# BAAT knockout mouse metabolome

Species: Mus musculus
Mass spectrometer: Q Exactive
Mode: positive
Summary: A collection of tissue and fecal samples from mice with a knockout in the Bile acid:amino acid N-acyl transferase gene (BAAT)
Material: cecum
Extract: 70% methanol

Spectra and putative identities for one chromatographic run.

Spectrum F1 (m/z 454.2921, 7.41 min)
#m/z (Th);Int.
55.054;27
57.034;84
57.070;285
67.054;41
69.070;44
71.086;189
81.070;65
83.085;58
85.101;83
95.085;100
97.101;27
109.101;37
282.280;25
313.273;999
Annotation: Fragments are those of a lysophosphatidylethanolamine. Mass fits LPE 16:0, C21H44NO7P, as [M+H]+.
Peak formulas, by exact mass: 57.034 C3H5O+ | 57.070 C4H9+ | 67.054 C5H7+ | 69.070 C5H9+ | 71.086 C5H11+ | 81.070 C6H9+ | 83.085 C6H11+ | 85.101 C6H13+ | 95.085 C7H11+ | 313.273 C19H37O3+

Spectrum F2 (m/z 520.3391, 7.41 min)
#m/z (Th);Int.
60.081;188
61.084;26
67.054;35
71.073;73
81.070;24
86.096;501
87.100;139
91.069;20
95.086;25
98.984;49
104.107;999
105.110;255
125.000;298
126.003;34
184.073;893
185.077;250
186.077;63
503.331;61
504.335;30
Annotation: [M+H]+ of LPC 18:2, C26H50NO7P (rule-based lipid annotation).
Peak formulas, by exact mass: 60.081 C3H10N+ | 86.096 C5H12N+ | 98.984 H4O4P+ | 104.107 C5H14NO+ | 125.000 C2H6O4P+ | 184.073 C5H15NO4P+

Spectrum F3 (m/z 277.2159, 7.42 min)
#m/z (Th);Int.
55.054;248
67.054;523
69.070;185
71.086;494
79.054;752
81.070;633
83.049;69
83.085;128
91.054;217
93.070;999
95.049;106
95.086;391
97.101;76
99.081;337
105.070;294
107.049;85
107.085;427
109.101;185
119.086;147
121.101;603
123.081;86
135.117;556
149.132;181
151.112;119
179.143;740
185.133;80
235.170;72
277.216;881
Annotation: The ion is C18H29O2+.
Peak formulas, by exact mass: 55.054 C4H7+ | 67.054 C5H7+ | 69.070 C5H9+ | 71.086 C5H11+ | 79.054 C6H7+ | 81.070 C6H9+ | 83.049 C5H7O+ | 83.085 C6H11+ | 91.054 C7H7+ | 93.070 C7H9+ | 95.049 C6H7O+ | 95.086 C7H11+ | 97.101 C7H13+ | 99.081 C6H11O+ | 105.070 C8H9+ | 107.049 C7H7O+ | 107.085 C8H11+ | 109.101 C8H13+ | 119.086 C9H11+ | 121.101 C9H13+ | 123.081 C8H11O+ | 135.117 C10H15+ | 149.132 C11H17+ | 151.112 C10H15O+ | 179.143 C12H19O+ (C6H10O lost) | 235.170 C15H23O2+ (C3H6 lost) | 277.216 precursor

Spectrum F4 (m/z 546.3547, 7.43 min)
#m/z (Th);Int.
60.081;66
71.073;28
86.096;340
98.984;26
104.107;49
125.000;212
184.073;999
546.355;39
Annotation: LPC 20:3, C28H52NO7P, [M+H]+; lysophosphatidylcholine by its class-specific fragments. The chain is known only by its carbons and double bonds.
Peak formulas, by exact mass: 60.081 C3H10N+ | 86.096 C5H12N+ | 104.107 C5H14NO+ | 125.000 C2H6O4P+ | 184.073 C5H15NO4P+ | 546.355 precursor

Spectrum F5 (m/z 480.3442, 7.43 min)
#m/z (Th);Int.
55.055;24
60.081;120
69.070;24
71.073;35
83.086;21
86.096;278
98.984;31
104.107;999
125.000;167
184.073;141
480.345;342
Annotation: The ion is C24H51NO6P+. Class: Glycerophospholipids.
Peak formulas, by exact mass: 60.081 C3H10N+ | 86.096 C5H12N+ | 104.107 C5H14NO+ | 125.000 C2H6O4P+ | 184.073 C5H15NO4P+ | 480.345 precursor

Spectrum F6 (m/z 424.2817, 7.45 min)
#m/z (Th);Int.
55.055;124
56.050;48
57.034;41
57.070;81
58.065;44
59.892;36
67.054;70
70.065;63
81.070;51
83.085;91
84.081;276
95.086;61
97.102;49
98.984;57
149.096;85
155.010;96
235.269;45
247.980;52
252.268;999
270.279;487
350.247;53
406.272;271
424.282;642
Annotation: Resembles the [M+H]+ spectrum of LPE O-16:1 (m/z 438.2979); the precursor differs by -CH2. That gives C20H42NO6P ([M+H]+). Reads as one CH2 fewer (demethylated form or lower homolog). Treat the relationship as a lead only.
Peak formulas, by exact mass: 67.054 C5H7+ | 70.065 C4H8N+ | 81.070 C6H9+ | 83.085 C6H11+ | 84.081 C5H10N+ | 95.086 C7H11+ | 97.102 C7H13+ | 98.984 H4O4P+ | 155.010 C3H8O5P+ | 252.268 C17H34N+ | 270.279 C17H36NO+ | 406.272 C20H41NO5P+ (H2O lost) | 424.282 precursor

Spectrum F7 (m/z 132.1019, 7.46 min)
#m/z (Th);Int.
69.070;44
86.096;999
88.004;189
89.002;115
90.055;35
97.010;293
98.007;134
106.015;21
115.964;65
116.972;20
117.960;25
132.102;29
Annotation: Likely formula C6H13NO2 ([M+H]+, ion C6H14NO2+). Class: Carboxylic acids and derivatives.
Possible structures for C6H13NO2 [M+H]+ (probability): Leucine, CC(C)CC(N)C(=O)O, p=13% | Isoleucine, CCC(C)C(N)C(=O)O, p=6% | Norleucine, CCCCC(N)C(=O)O, p=4% | other, p=77%
Peak formulas, by exact mass: 69.070 C5H9+ (CH5NO2 lost) | 86.096 C5H12N+ (CH2O2 lost) | 132.102 precursor

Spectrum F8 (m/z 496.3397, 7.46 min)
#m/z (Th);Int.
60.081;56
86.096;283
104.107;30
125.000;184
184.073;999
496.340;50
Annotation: Lipid: LPC 16:0 (C24H50NO7P, [M+H]+).
Peak formulas, by exact mass: 60.081 C3H10N+ | 86.096 C5H12N+ | 125.000 C2H6O4P+ | 184.073 C5H15NO4P+ | 496.340 precursor

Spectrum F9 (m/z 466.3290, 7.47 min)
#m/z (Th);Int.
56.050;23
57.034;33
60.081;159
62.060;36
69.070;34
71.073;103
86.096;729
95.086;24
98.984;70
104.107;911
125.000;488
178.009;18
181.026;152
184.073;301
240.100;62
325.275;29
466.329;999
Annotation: [M+H]+ of LPC O-15:1, C23H48NO6P.
Peak formulas, by exact mass: 60.081 C3H10N+ | 86.096 C5H12N+ | 98.984 H4O4P+ | 104.107 C5H14NO+ | 125.000 C2H6O4P+ | 181.026 C5H10O5P+ | 184.073 C5H15NO4P+ | 240.100 C8H19NO5P+ | 466.329 precursor

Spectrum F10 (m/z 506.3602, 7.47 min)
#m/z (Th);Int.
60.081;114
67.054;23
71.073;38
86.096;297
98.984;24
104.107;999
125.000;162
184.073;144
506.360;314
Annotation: Likely formula C26H52NO6P ([M+H]+, ion C26H53NO6P+). Class: Glycerophospholipids.
Peak formulas, by exact mass: 60.081 C3H10N+ | 86.096 C5H12N+ | 104.107 C5H14NO+ | 125.000 C2H6O4P+ | 184.073 C5H15NO4P+ | 506.360 precursor

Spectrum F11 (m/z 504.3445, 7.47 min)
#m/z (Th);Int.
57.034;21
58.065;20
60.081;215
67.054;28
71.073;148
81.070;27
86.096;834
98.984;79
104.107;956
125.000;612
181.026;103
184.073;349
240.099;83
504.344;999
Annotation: Likely formula C26H50NO6P ([M+H]+, ion C26H51NO6P+). Class: Glycerophospholipids.
Peak formulas, by exact mass: 60.081 C3H10N+ | 86.096 C5H12N+ | 98.984 H4O4P+ | 104.107 C5H14NO+ | 125.000 C2H6O4P+ | 181.026 C5H10O5P+ | 184.073 C5H15NO4P+ | 240.099 C8H19NO5P+ | 504.344 precursor

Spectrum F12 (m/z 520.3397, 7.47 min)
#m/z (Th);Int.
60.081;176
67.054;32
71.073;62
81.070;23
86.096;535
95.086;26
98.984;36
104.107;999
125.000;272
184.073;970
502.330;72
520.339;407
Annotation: [M+H]+ of LPC 18:2, C26H50NO7P (rule-based lipid annotation).
Peak formulas, by exact mass: 60.081 C3H10N+ | 86.096 C5H12N+ | 104.107 C5H14NO+ | 125.000 C2H6O4P+ | 184.073 C5H15NO4P+ | 502.330 C26H49NO6P+ (H2O lost) | 520.339 precursor

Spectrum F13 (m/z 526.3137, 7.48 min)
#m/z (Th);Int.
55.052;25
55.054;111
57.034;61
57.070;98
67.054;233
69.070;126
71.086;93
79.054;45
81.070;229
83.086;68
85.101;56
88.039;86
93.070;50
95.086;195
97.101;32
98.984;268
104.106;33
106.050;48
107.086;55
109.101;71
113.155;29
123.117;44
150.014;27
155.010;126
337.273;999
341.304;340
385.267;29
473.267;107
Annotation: The ion is C24H49NO9P+. Class: Glycerophospholipids.
Peak formulas, by exact mass: 55.054 C4H7+ | 57.034 C3H5O+ | 57.070 C4H9+ | 67.054 C5H7+ | 69.070 C5H9+ | 71.086 C5H11+ | 79.054 C6H7+ | 81.070 C6H9+ | 83.086 C6H11+ | 85.101 C6H13+ | 88.039 C3H6NO2+ | 93.070 C7H9+ | 95.086 C7H11+ | 98.984 H4O4P+ | 106.050 C3H8NO3+ | 107.086 C8H11+ | 109.101 C8H13+ | 123.117 C9H15+ | 155.010 C3H8O5P+ | 337.273 C21H37O3+ | 341.304 C21H41O3+ | 473.267 C24H42O7P+ (2 H2O + NH3 lost)

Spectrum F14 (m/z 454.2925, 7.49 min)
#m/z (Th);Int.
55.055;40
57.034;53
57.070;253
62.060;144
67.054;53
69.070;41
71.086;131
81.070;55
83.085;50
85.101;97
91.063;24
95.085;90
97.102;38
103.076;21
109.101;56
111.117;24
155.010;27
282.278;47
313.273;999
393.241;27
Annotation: Fragments are those of a lysophosphatidylethanolamine. Mass fits LPE 16:0, C21H44NO7P, as [M+H]+.
Peak formulas, by exact mass: 57.034 C3H5O+ | 57.070 C4H9+ | 62.060 C2H8NO+ | 67.054 C5H7+ | 69.070 C5H9+ | 71.086 C5H11+ | 81.070 C6H9+ | 83.085 C6H11+ | 85.101 C6H13+ | 95.085 C7H11+ | 109.101 C8H13+ | 313.273 C19H37O3+

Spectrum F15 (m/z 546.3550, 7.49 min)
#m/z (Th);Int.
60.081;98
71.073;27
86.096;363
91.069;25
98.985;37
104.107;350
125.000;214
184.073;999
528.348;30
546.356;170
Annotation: Level 3: LPC 20:3 | C28H52NO7P | [M+H]+.
Peak formulas, by exact mass: 60.081 C3H10N+ | 86.096 C5H12N+ | 104.107 C5H14NO+ | 125.000 C2H6O4P+ | 184.073 C5H15NO4P+ | 546.356 precursor

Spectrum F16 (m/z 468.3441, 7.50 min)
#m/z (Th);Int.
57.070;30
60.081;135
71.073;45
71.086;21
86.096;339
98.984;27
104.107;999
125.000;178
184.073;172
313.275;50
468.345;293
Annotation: The ion is C23H51NO6P+. Class: Glycerophospholipids. May be an in-source fragment.
Peak formulas, by exact mass: 60.081 C3H10N+ | 86.096 C5H12N+ | 104.107 C5H14NO+ | 125.000 C2H6O4P+ | 184.073 C5H15NO4P+ | 313.275 C19H37O3+ | 468.345 precursor

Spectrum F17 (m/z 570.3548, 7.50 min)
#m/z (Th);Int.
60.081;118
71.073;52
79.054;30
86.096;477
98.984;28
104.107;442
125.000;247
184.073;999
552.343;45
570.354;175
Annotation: Lipid: LPC 22:5 (C30H52NO7P, [M+H]+). The chain is known only by its carbons and double bonds.
Peak formulas, by exact mass: 60.081 C3H10N+ | 86.096 C5H12N+ | 104.107 C5H14NO+ | 125.000 C2H6O4P+ | 184.073 C5H15NO4P+ | 552.343 C30H51NO6P+ (H2O lost) | 570.354 precursor

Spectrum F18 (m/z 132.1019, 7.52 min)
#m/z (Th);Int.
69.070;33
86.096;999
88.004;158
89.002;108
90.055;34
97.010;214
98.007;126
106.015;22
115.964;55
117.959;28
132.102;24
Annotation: Likely formula C6H13NO2 ([M+H]+, ion C6H14NO2+). Class: Carboxylic acids and derivatives.
Possible structures for C6H13NO2 [M+H]+ (probability): Leucine, CC(C)CC(N)C(=O)O, p=13% | Isoleucine, CCC(C)C(N)C(=O)O, p=6% | Norleucine, CCCCC(N)C(=O)O, p=4% | other, p=77%
Peak formulas, by exact mass: 86.096 C5H12N+ (CH2O2 lost) | 132.102 precursor

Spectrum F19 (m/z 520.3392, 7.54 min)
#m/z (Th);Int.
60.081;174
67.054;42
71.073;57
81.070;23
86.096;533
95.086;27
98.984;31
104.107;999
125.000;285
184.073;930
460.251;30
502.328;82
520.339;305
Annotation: [M+H]+ of LPC 18:2, C26H50NO7P (rule-based lipid annotation).
Peak formulas, by exact mass: 60.081 C3H10N+ | 67.054 C5H7+ | 86.096 C5H12N+ | 104.107 C5H14NO+ | 125.000 C2H6O4P+ | 184.073 C5H15NO4P+ | 502.328 C26H49NO6P+ (H2O lost) | 520.339 precursor

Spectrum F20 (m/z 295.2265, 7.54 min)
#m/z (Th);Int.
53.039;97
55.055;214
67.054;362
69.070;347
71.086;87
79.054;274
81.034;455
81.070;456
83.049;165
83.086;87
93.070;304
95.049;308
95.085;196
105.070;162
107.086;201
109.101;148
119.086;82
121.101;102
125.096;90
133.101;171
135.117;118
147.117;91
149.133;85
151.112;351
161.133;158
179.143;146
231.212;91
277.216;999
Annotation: The ion is C18H31O3+.
Peak formulas, by exact mass: 53.039 C4H5+ | 55.055 C4H7+ | 67.054 C5H7+ | 69.070 C5H9+ | 71.086 C5H11+ | 79.054 C6H7+ | 81.034 C5H5O+ | 81.070 C6H9+ | 83.049 C5H7O+ | 83.086 C6H11+ | 93.070 C7H9+ | 95.049 C6H7O+ | 95.085 C7H11+ | 105.070 C8H9+ | 107.086 C8H11+ | 109.101 C8H13+ | 119.086 C9H11+ | 121.101 C9H13+ | 125.096 C8H13O+ | 133.101 C10H13+ | 135.117 C10H15+ | 147.117 C11H15+ | 149.133 C11H17+ | 151.112 C10H15O+ | 161.133 C12H17+ | 179.143 C12H19O+ | 231.212 C17H27+ (CH2O2 + H2O lost) | 277.216 C18H29O2+ (H2O lost)

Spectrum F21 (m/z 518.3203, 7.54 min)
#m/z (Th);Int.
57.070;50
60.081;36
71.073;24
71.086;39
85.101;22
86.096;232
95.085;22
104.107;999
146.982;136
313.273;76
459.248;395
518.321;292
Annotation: Lipid LPC 16:0 (C24H50NO7P, [M+Na]+), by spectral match.
Peak formulas, by exact mass: 57.070 C4H9+ | 60.081 C3H10N+ | 71.086 C5H11+ | 86.096 C5H12N+ | 95.085 C7H11+ | 104.107 C5H14NO+ | 146.982 C2H5NaO4P+ | 313.273 C19H37O3+ | 459.248 C21H41NaO7P+ (C3H9N lost) | 518.321 precursor

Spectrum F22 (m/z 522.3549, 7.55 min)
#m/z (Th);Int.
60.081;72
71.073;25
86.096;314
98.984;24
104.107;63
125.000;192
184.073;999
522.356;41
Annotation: lysophosphatidylcholine; LPC 18:1; C26H52NO7P; [M+H]+. Double-bond position and branching are not determined.
Peak formulas, by exact mass: 60.081 C3H10N+ | 86.096 C5H12N+ | 104.107 C5H14NO+ | 125.000 C2H6O4P+ | 184.073 C5H15NO4P+ | 522.356 precursor
